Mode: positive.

{"id": "F1", "chargeState": "1+", "parentMz": 237.1483, "peaks": {"237.1479": [77, "C14H21O3+ precursor"], "220.1410": 6, "219.1376": [100, "C14H19O2+ (loss of H2O)"], "209.1533": [8, "C13H21O2+ (loss of CO)"], "197.0807": 5, "195.1377": [20, "C12H19O2+ (loss of C2H2O)"], "193.1585": [4, "C13H21O+ (loss of CO2)"], "192.1465": 5, "191.1428": [84, "C13H19O+ (loss of CH2O2)"], "181.0858": [5, "C10H13O3+ (loss of C4H8)"], "173.1322": [14, "C13H17+ (loss of CH2O2 + H2O)"], "163.1479": [23, "C12H19+ (loss of C2H2O3)"], "149.0959": [16, "C10H13O+ (loss of C4H8O2)"], "137.0960": [5, "C9H13O+"], "135.1166": [5, "C10H15+"], "135.0802": [18, "C9H11O+"], "123.0803": [5, "C8H11O+"], "121.1010": 12, "107.0854": [11, "C8H11+"], "95.0854": [5, "C7H11+"], "93.0698": [4, "C7H9+"], "83.0490": [4, "C5H7O+"]}}
ID: C14H21O3+; most likely C14H20O3 as [M+H]+. No structure assigned. Confidence 0.94. RT 266 s.

{"id": "F2", "chargeState": "1+", "parentMz": 342.2019, "peaks": {"342.2023": [5, "C16H28N3O5+ precursor"], "296.1964": [7, "C15H26N3O3+ (loss of CH2O2)"], "225.1576": 3, "225.1232": [15, "C11H17N2O3+"], "223.0961": 2, "198.1318": 5, "197.1283": [100, "C10H17N2O2+"], "169.1333": [7, "C9H17N2O+"], "147.1166": 2, "143.0813": [5, "C6H11N2O2+"], "118.0861": 2, "72.0807": [28, "C4H10N+"]}}
ID: C16H28N3O5+; most likely C16H27N3O5 as [M+H]+. No structure assigned. Class: Carboxylic acids and derivatives. Confidence 0.84. RT 262 s.

{"id": "F3", "chargeState": "1+", "parentMz": 296.1850, "peaks": {"277.2147": 10, "251.1272": [23, "C14H19O4+ (loss of C2H7N)"], "233.1168": [19, "C14H17O3+ (loss of C2H9NO)"], "205.1221": [9, "C13H17O2+ (loss of C3H9NO2)"], "189.0907": 7, "183.0648": [42, "C9H11O4+"], "151.1116": [8, "C10H15O+"], "145.1011": [9, "C11H13+"], "139.0388": [100, "C7H7O3+"], "135.1167": [7, "C10H15+"], "133.1010": [7, "C10H13+"], "121.1011": 7, "109.1011": [8, "C8H13+"], "107.0854": [9, "C8H11+"], "99.0803": [12, "C6H11O+"], "95.0854": [13, "C7H11+"], "93.0697": [9, "C7H9+"], "83.0490": [16, "C5H7O+"], "81.0698": [13, "C6H9+"], "71.0855": [12, "C5H11+"], "69.0699": [6, "C5H9+"], "67.0543": [10, "C5H7+"]}}
ID: Ion formula C16H26NO4+; adduct and structure open. Confidence 0.96. RT 255 s.

{"id": "F4", "chargeState": "1+", "parentMz": 258.0761, "peaks": {"258.0758": [100, "C14H12NO4+ precursor"], "243.0521": [4, "C13H9NO4+•"], "239.1822": 1, "231.0647": [1, "C13H11O4+ (loss of HCN)"], "230.0808": [1, "C13H12NO3+ (loss of CO)"], "225.0417": [4, "C13H7NO3+•"], "215.0566": [2, "C12H9NO3+•"], "214.0494": [5, "C12H8NO3+ (loss of C2H4O)"], "211.1459": 1, "198.0527": 1, "197.0469": [11, "C12H7NO2+•"], "173.1320": 1, "170.0598": [4, "C11H8NO+ (loss of C3H4O3)"], "161.1326": 1, "145.1011": 2, "142.0861": 1, "136.0392": [3, "C7H6NO2+"], "135.0801": 1, "119.0854": 1, "105.0334": [1, "C7H5O+"], "95.0855": 2, "81.0698": 1}}
ID: C14H12NO4+; most likely C14H11NO4 as [M+H]+. No structure assigned. Confidence 0.96. RT 255 s.

{"id": "F5", "chargeState": "1+", "parentMz": 473.2507, "peaks": {"473.2502": [100, "C25H38NaO7+ precursor"], "456.2392": 1, "455.2377": 6, "443.2403": [1, "C24H36NaO6+ (loss of CH2O)"], "437.2305": 1, "347.1820": [3, "C18H28NaO5+"], "318.1427": [6, "C16H23NaO5+•"], "317.1353": [9, "C16H22NaO5+"], "315.1559": [2, "C17H24NaO4+"], "289.1403": [2, "C15H22NaO4+"], "287.1248": [1, "C15H20NaO4+"], "192.0753": 11, "191.0676": [22, "C9H12NaO3+"], "178.0962": 4, "177.0886": [1, "C9H14NaO2+"], "161.0572": [2, "C8H10NaO2+"], "123.1168": 1, "111.0802": [1, "C7H11O+"], "109.1011": 1, "95.0854": 1, "93.0311": 1, "81.0698": [1, "C6H9+"]}}
ID: C25H38NaO7+; most likely C25H38O7 as [M+Na]+. No structure assigned. Confidence 0.91. RT 252 s.

{"id": "F6", "chargeState": "1+", "parentMz": 452.3004, "peaks": {"417.2636": [45, "C25H37O5+ (loss of H2O + NH3)"], "399.2527": [78, "C25H35O4+ (loss of 2 H2O + NH3)"], "381.2419": [71, "C25H33O3+ (loss of H9NO3)"], "363.2307": [19, "C25H31O2+ (loss of H11NO4)"], "353.2471": [15, "C24H33O2+ (loss of CH9NO4)"], "289.1799": [25, "C18H25O3+"], "171.1165": [15, "C13H15+"], "159.1165": [19, "C12H15+"], "145.1010": [18, "C11H13+"], "133.1009": [17, "C10H13+"], "125.0959": [17, "C8H13O+"], "121.1011": 28, "119.0854": [16, "C9H11+"], "113.0960": [48, "C7H13O+"], "111.0804": [32, "C7H11O+"], "109.1011": [20, "C8H13+"], "109.0646": [15, "C7H9O+"], "107.0854": [28, "C8H11+"], "95.0854": [50, "C7H11+"], "93.0698": [100, "C7H9+"], "85.0647": [35, "C5H9O+"], "81.0698": [28, "C6H9+"]}}
ID: Ion formula C25H42NO6+; adduct and structure open. Confidence 1.00. RT 261 s.

{"id": "F7", "chargeState": "1+", "parentMz": 451.2690, "peaks": {"451.2682": [85, "C25H39O7+ precursor"], "433.2601": 62, "415.2477": [92, "C25H35O5+ (loss of 2 H2O)"], "397.2369": 38, "173.1320": [34, "C13H17+"], "161.1323": [66, "C12H17+"], "159.1166": [43, "C12H15+"], "151.1115": 36, "147.1165": [45, "C11H15+"], "145.1010": [37, "C11H13+"], "135.1167": [60, "C10H15+"], "133.1010": [60, "C10H13+"], "121.1010": 74, "119.0854": [64, "C9H11+"], "111.0803": [41, "C7H11O+"], "109.1011": [52, "C8H13+"], "107.0854": [80, "C8H11+"], "105.0698": [63, "C8H9+"], "95.0854": [90, "C7H11+"], "93.0698": [100, "C7H9+"], "85.0647": [52, "C5H9O+"], "81.0698": [96, "C6H9+"]}}
ID: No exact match. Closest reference: a known compound, CC1CCC2(CO)C(C(=O)O)=CCCC2C1(C)CCC(CO)CCO ([M+H-2H2O]+ 319.2268), shifted by +132.0423 (+C5H8O4). Ion formula C25H39O7+. The formula is firmer than the structure. RT 268 s.

{"id": "F8", "chargeState": "1+", "parentMz": 347.1823, "peaks": {"347.1824": [90, "C18H28NaO5+ precursor"], "330.1749": 11, "329.1718": [100, "C18H26NaO4+ (loss of H2O)"], "273.0393": 2, "154.0860": 7}}
ID: C18H28NaO5+; most likely C18H28O5 as [M+Na]+. No structure assigned. Confidence 0.95. RT 254 s.
Ranked candidates for C18H28O5 [M+Na]+: Hymeglusin, CC(=CC(=O)O)C=C(C)CC(C)CCCCC1OC(=O)C1CO: 0.24; CCC1C(=O)CC(O)C1C=CC(O)CC=CCCCCC(=O)O: 0.07; CCC(O)C=CC1C(O)CC(=O)C1CC=CCCCCC(=O)O: 0.04; CCC=CCC1C(O)CC(=O)C1C=CC(O)CCCCC(=O)O: 0.04; none of these: 0.61

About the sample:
Source: Alternaria
Mass spectrometer: Q Exactive
This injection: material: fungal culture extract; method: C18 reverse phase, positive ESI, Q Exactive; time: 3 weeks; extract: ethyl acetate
Title: Chemical and Genetic Fungal Diversity
Tags: LCMS, ALTERNARIA
